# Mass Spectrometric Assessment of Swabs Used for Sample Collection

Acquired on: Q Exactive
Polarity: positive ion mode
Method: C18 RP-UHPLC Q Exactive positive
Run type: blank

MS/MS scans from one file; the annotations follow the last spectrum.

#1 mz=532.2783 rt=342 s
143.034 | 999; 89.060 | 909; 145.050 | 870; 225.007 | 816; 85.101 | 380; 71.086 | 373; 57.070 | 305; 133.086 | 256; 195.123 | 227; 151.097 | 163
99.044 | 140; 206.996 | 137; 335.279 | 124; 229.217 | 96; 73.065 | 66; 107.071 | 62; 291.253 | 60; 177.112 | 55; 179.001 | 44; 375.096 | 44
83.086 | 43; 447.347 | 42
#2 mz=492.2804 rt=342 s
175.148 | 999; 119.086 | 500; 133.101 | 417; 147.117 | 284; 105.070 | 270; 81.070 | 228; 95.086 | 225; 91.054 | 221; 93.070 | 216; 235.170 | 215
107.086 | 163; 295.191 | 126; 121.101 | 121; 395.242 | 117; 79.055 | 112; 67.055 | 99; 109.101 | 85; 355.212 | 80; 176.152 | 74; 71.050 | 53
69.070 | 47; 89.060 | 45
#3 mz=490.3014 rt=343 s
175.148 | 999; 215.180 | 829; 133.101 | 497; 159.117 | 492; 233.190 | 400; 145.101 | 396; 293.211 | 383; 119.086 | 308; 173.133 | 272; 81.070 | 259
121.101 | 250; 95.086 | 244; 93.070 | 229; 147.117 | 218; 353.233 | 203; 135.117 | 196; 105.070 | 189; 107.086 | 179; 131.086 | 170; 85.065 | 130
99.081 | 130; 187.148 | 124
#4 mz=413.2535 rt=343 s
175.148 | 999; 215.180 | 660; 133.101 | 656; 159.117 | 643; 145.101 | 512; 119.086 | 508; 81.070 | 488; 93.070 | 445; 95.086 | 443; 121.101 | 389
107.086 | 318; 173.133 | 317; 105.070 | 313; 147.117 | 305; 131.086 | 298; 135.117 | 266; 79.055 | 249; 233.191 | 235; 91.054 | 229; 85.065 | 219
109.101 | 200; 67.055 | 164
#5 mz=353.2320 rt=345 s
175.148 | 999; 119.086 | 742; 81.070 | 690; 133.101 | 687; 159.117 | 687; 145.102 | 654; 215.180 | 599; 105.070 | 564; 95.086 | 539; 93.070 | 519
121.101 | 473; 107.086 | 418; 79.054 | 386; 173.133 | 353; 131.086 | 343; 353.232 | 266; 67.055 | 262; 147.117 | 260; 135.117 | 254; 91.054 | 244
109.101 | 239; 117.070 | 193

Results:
1 (532.2783): Fragments: 225.007 C6H9O7S+, 145.050 C6H9O4+, 143.034 C6H7O4+, 89.060 C4H9O2+, 85.101 C6H13+, 71.086 C5H11+. Ion C22H46NO11S+, likely [M+NH4]+ of C22H42O11S; structure open. Class: Fatty Acyls.
2 (492.2804): Peaks explained: 175.148 C13H19+, 147.117 C11H15+, 119.086 C9H11+. Ion C23H42NO10+, likely [M+NH4]+ of C23H38O10; structure open. Class: Carboxylic acids and derivatives.
3 (490.3014): Ion C24H44NO9+, likely [M+NH4]+ of C24H40O9; structure open.
4 (413.2535): Ion C22H37O7+, likely [M+H]+ of C22H36O7; structure open.
5 (353.2320): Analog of Grindelic acid (CC1=CCC2C(C)(C)CCCC2(C)C12CCC(C)(CC(=O)O)O2); mass difference +31.9898, +O2. Ion C20H33O5+, neutral C20H32O5. Probably two more oxygens; the site is not known. The scaffold is a hypothesis. Co-elutes with 3, which gives this ion as a fragment: possibly formed in the source.
